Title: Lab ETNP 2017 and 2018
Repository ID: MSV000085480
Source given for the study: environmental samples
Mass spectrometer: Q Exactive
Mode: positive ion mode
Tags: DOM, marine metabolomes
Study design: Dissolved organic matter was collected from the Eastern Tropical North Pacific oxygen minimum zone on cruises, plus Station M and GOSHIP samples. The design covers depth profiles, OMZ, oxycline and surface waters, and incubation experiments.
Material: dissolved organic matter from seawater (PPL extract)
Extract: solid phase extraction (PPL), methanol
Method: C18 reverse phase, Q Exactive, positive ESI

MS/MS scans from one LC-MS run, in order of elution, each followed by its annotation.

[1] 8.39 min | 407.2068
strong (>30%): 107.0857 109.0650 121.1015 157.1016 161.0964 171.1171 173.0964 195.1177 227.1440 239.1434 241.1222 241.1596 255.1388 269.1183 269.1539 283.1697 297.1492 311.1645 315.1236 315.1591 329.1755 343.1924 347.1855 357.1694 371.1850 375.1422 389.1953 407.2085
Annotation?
C22H31O7+; most likely C22H30O7 as [M+H]+. No structure assigned. Likely class: Prenol lipids.
Peaks: m/z 107.0857 C8H11+; m/z 109.0650 C7H9O+; m/z 121.1015 C9H13+; m/z 157.1016 C12H13+; m/z 161.0964 C11H13O+; m/z 171.1171 C13H15+; m/z 173.0964 C12H13O+; m/z 195.1177 C15H15+; m/z 227.1440 C16H19O+; m/z 239.1434 C17H19O+; m/z 241.1222 C16H17O2+; m/z 241.1596 C17H21O+; m/z 255.1388 C17H19O2+; m/z 269.1539 C18H21O2+; m/z 283.1697 C19H23O2+; m/z 297.1492 C19H21O3+; m/z 311.1645 C20H23O3+ (C2H8O4 lost); m/z 315.1591 C19H23O4+ (C3H8O3 lost); m/z 329.1755 C20H25O4+ (C2H6O3 lost); m/z 347.1855 C20H27O5+ (C2H4O2 lost); m/z 357.1694 C21H25O5+ (CH6O2 lost); m/z 371.1850 C22H27O5+ (2 H2O lost); m/z 389.1953 C22H29O6+ (H2O lost); m/z 407.2085 C22H31O7+ (precursor)

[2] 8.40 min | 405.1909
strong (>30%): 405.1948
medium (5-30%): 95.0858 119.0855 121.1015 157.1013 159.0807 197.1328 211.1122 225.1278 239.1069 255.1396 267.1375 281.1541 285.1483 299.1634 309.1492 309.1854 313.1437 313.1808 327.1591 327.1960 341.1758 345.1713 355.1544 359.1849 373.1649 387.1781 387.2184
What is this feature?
Not annotated.

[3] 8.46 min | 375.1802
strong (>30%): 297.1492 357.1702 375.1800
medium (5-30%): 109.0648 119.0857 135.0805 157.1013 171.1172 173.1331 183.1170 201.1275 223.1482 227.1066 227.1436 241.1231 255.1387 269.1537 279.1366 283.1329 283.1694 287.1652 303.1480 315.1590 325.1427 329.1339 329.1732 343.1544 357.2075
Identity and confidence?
The ion is C21H27O6+.
Ranked candidates for C21H26O6 [M+H]+: COC(=O)C1C2CCC3C45CC(c6ccoc6)OC4OC(O2)C13CCC5C (0.04); COC(=O)C1(C)C2=C(CCC1O)C1(CC(c3ccoc3)OC1=O)C(C)CC2 (0.04); COC(=O)C1CC(=O)CC2C1(C)CCC(C)C21CC(c2ccoc2)OC1=O (0.03); other (0.89)
Peaks: m/z 109.0648 C7H9O+; m/z 119.0857 C9H11+; m/z 135.0805 C9H11O+; m/z 157.1013 C12H13+; m/z 171.1172 C13H15+; m/z 173.1331 C13H17+; m/z 183.1170 C14H15+; m/z 201.1275 C14H17O+; m/z 223.1482 C17H19+; m/z 227.1066 C15H15O2+; m/z 227.1436 C16H19O+; m/z 241.1231 C16H17O2+; m/z 255.1387 C17H19O2+; m/z 269.1537 C18H21O2+; m/z 283.1329 C18H19O3+ (C3H8O3 lost); m/z 283.1694 C19H23O2+ (C2H4O4 lost); m/z 287.1652 C18H23O3+ (C3H4O3 lost); m/z 297.1492 C19H21O3+ (C2H6O3 lost); m/z 315.1590 C19H23O4+ (C2H4O2 lost); m/z 325.1427 C20H21O4+ (CH6O2 lost); m/z 343.1544 C20H23O5+ (CH4O lost); m/z 357.1702 C21H25O5+ (H2O lost); m/z 375.1800 C21H27O6+ (precursor)

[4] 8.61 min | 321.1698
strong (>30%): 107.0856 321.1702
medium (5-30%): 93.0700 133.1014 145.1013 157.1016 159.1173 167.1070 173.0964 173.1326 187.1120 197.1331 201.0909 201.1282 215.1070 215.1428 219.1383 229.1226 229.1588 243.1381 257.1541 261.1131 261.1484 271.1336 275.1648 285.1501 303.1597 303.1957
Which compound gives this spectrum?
The ion is C18H25O5+.
Peaks: m/z 93.0700 C7H9+; m/z 107.0856 C8H11+; m/z 133.1014 C10H13+; m/z 145.1013 C11H13+; m/z 157.1016 C12H13+; m/z 159.1173 C12H15+; m/z 167.1070 C10H15O2+; m/z 173.0964 C12H13O+; m/z 173.1326 C13H17+; m/z 187.1120 C13H15O+; m/z 197.1331 C15H17+; m/z 201.0909 C13H13O2+; m/z 201.1282 C14H17O+; m/z 215.1070 C14H15O2+; m/z 215.1428 C15H19O+; m/z 219.1383 C14H19O2+; m/z 229.1226 C15H17O2+ (C3H8O3 lost); m/z 229.1588 C16H21O+ (C2H4O4 lost); m/z 243.1381 C16H19O2+ (C2H6O3 lost); m/z 257.1541 C17H21O2+ (CH2O2 + H2O lost); m/z 261.1131 C15H17O4+ (C3H8O lost); m/z 261.1484 C16H21O3+ (C2H4O2 lost); m/z 271.1336 C17H19O3+ (CH6O2 lost); m/z 275.1648 C17H23O3+ (CH2O2 lost); m/z 303.1597 C18H23O4+ (H2O lost); m/z 321.1702 C18H25O5+ (precursor)

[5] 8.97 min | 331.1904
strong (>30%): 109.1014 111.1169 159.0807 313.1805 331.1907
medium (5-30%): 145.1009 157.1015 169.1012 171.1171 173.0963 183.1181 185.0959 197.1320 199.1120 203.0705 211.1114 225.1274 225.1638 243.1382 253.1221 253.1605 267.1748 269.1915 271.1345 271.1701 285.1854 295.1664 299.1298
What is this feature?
The ion is C20H27O4+.
Peaks: m/z 109.1014 C8H13+; m/z 111.1169 C8H15+; m/z 145.1009 C11H13+; m/z 157.1015 C12H13+; m/z 159.0807 C11H11O+; m/z 169.1012 C13H13+; m/z 171.1171 C13H15+; m/z 173.0963 C12H13O+; m/z 185.0959 C13H13O+; m/z 197.1320 C15H17+; m/z 199.1120 C14H15O+; m/z 203.0705 C12H11O3+; m/z 211.1114 C15H15O+; m/z 225.1274 C16H17O+; m/z 225.1638 C17H21+; m/z 243.1382 C16H19O2+ (C4H8O2 lost); m/z 253.1221 C17H17O2+ (C3H10O2 lost); m/z 267.1748 C19H23O+ (CH2O2 + H2O lost); m/z 271.1701 C18H23O2+ (C2H4O2 lost); m/z 285.1854 C19H25O2+ (CH2O2 lost); m/z 313.1805 C20H25O3+ (H2O lost); m/z 331.1907 C20H27O4+ (precursor)

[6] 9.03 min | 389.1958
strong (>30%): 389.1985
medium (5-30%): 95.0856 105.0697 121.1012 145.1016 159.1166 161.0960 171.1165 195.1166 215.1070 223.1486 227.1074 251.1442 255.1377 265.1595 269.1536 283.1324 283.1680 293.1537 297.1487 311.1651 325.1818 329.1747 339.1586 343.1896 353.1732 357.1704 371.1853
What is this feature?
No annotation.

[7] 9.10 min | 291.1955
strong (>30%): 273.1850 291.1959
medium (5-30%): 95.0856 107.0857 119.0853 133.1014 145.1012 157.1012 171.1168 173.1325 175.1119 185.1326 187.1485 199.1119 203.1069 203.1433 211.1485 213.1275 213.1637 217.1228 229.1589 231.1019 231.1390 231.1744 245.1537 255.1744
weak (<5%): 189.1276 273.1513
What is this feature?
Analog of androstanedione (CC12CCC3C(CCC4CC(=O)CCC43C)C1CCC2=O); mass difference +1.9793, +O -CH2. That gives C18H26O3 ([M+H]+). The link is tentative.
Peaks: m/z 95.0856 C7H11+; m/z 107.0857 C8H11+; m/z 119.0853 C9H11+; m/z 133.1014 C10H13+; m/z 145.1012 C11H13+; m/z 157.1012 C12H13+; m/z 171.1168 C13H15+; m/z 173.1325 C13H17+; m/z 175.1119 C12H15O+; m/z 185.1326 C14H17+; m/z 187.1485 C14H19+; m/z 189.1276 C13H17O+; m/z 203.1433 C14H19O+ (C4H8O2 lost); m/z 211.1485 C16H19+ (C2H8O3 lost); m/z 213.1275 C15H17O+ (C3H10O2 lost); m/z 213.1637 C16H21+ (C2H6O3 lost); m/z 217.1228 C14H17O2+ (C4H10O lost); m/z 229.1589 C16H21O+ (C2H6O2 lost); m/z 231.1390 C15H19O2+ (C3H8O lost); m/z 231.1744 C16H23O+ (C2H4O2 lost); m/z 255.1744 C18H23O+ (2 H2O lost); m/z 273.1850 C18H25O2+ (H2O lost); m/z 291.1959 C18H27O3+ (precursor)

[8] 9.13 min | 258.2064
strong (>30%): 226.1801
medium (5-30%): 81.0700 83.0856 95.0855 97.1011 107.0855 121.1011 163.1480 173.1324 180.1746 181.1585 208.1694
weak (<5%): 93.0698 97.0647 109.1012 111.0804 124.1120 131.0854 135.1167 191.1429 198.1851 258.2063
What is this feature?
C14H28NO3+; most likely C14H27NO3 as [M+H]+. No structure assigned.
Ranked candidates for C14H27NO3 [M+H]+: COC(=O)CCCCCCCCCCCC(N)=O (in silico) (0.09); 14-amino-14-oxotetradecanoic acid, NC(=O)CCCCCCCCCCCCC(=O)O (in silico) (0.03); other (0.88)
Peaks: m/z 81.0700 C6H9+; m/z 83.0856 C6H11+; m/z 95.0855 C7H11+; m/z 97.1011 C7H13+; m/z 107.0855 C8H11+; m/z 121.1011 C9H13+; m/z 163.1480 C12H19+ (C2H9NO3 lost); m/z 173.1324 C13H17+ (CH11NO3 lost); m/z 180.1746 C12H22N+ (C2H6O3 lost); m/z 181.1585 C12H21O+ (C2H7NO2 lost); m/z 198.1851 C12H24NO+ (C2H4O2 lost); m/z 208.1694 C13H22NO+ (CH6O2 lost); m/z 226.1801 C13H24NO2+ (CH4O lost); m/z 258.2063 C14H28NO3+ (precursor)

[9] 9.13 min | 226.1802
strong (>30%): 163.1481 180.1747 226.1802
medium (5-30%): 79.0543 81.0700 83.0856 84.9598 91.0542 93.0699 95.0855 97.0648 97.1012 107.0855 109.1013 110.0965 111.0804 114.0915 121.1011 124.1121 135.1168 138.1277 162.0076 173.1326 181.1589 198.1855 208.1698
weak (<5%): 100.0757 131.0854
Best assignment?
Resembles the [M+H-H2O]+ spectrum of Brassylic acid (O=C(O)CCCCCCCCCCCC(=O)O, m/z 227.1642); the precursor differs by +HN -O. Ion formula C13H24NO2+. Likely change: O replaced by NH (such as acid to amide). Treat the relationship as a lead only. Co-elutes with 8, which gives this ion as a fragment: possibly formed in the source.
Peaks: m/z 79.0543 C6H7+; m/z 81.0700 C6H9+; m/z 83.0856 C6H11+; m/z 91.0542 C7H7+; m/z 93.0699 C7H9+; m/z 95.0855 C7H11+; m/z 97.0648 C6H9O+; m/z 97.1012 C7H13+; m/z 100.0757 C5H10NO+; m/z 107.0855 C8H11+; m/z 109.1013 C8H13+; m/z 110.0965 C7H12N+; m/z 111.0804 C7H11O+; m/z 114.0915 C6H12NO+; m/z 121.1011 C9H13+; m/z 124.1121 C8H14N+; m/z 131.0854 C10H11+ (C3H13NO2 lost); m/z 135.1168 C10H15+ (C3H9NO2 lost); m/z 138.1277 C9H16N+ (C4H8O2 lost); m/z 163.1481 C12H19+ (CH5NO2 lost); m/z 173.1326 C13H17+ (2 H2O + NH3 lost); m/z 180.1747 C12H22N+ (CH2O2 lost); m/z 181.1589 C12H21O+ (CH3NO lost); m/z 208.1698 C13H22NO+ (H2O lost); m/z 226.1802 C13H24NO2+ (precursor)

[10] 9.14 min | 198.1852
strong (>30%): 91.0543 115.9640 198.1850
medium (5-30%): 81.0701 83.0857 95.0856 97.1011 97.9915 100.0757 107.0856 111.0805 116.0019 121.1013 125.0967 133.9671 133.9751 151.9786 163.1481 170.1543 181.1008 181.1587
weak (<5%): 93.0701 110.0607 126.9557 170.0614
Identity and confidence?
The ion is C12H24NO+.
Peaks: m/z 81.0701 C6H9+; m/z 83.0857 C6H11+; m/z 91.0543 C7H7+; m/z 93.0701 C7H9+; m/z 95.0856 C7H11+; m/z 97.1011 C7H13+; m/z 100.0757 C5H10NO+ (C7H14 lost); m/z 107.0856 C8H11+ (C4H13NO lost); m/z 111.0805 C7H11O+ (C5H13N lost); m/z 121.1013 C9H13+ (C3H11NO lost); m/z 125.0967 C8H13O+ (C4H11N lost); m/z 163.1481 C12H19+ (H2O + NH3 lost); m/z 170.1543 C10H20NO+ (C2H4 lost); m/z 181.1587 C12H21O+ (NH3 lost); m/z 198.1850 C12H24NO+ (precursor)

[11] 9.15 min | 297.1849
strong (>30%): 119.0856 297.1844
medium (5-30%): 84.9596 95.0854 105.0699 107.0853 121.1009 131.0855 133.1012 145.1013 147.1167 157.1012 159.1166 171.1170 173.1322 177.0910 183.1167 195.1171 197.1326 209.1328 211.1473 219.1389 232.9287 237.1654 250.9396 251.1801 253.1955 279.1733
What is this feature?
The ion is C20H25O2+.
Peaks: m/z 95.0854 C7H11+; m/z 105.0699 C8H9+; m/z 107.0853 C8H11+; m/z 119.0856 C9H11+; m/z 121.1009 C9H13+; m/z 131.0855 C10H11+; m/z 133.1012 C10H13+; m/z 145.1013 C11H13+; m/z 147.1167 C11H15+; m/z 157.1012 C12H13+; m/z 159.1166 C12H15+; m/z 171.1170 C13H15+; m/z 173.1322 C13H17+; m/z 177.0910 C11H13O2+; m/z 183.1167 C14H15+; m/z 195.1171 C15H15+; m/z 197.1326 C15H17+; m/z 209.1328 C16H17+ (C4H8O2 lost); m/z 211.1473 C16H19+ (C4H6O2 lost); m/z 219.1389 C14H19O2+ (C6H6 lost); m/z 251.1801 C19H23+ (CH2O2 lost); m/z 253.1955 C19H25+ (CO2 lost); m/z 297.1844 C20H25O2+ (precursor)

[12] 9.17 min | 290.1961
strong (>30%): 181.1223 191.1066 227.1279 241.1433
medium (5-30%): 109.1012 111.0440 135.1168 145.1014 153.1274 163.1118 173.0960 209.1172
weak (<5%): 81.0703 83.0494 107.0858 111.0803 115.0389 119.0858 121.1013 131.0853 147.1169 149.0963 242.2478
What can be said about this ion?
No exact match. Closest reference: 4-Oxododecanedioic acid, O=C(O)CCCCCCCC(=O)CCC(=O)O ([M+NH4]+ 262.1649), shifted by +28.0313 (+C2H4). Likely C14H24O5, observed as [M+NH4]+. The scaffold is a hypothesis.
Peaks: m/z 83.0494 C5H7O+; m/z 107.0858 C8H11+; m/z 109.1012 C8H13+; m/z 111.0440 C6H7O2+; m/z 111.0803 C7H11O+; m/z 119.0858 C9H11+; m/z 121.1013 C9H13+; m/z 135.1168 C10H15+; m/z 145.1014 C11H13+; m/z 147.1169 C11H15+; m/z 149.0963 C10H13O+; m/z 153.1274 C10H17O+; m/z 163.1118 C11H15O+; m/z 173.0960 C12H13O+; m/z 181.1223 C11H17O2+; m/z 191.1066 C12H15O2+ (C2H13NO3 lost); m/z 209.1172 C12H17O3+ (C2H11NO2 lost); m/z 227.1279 C12H19O4+ (C2H9NO lost)
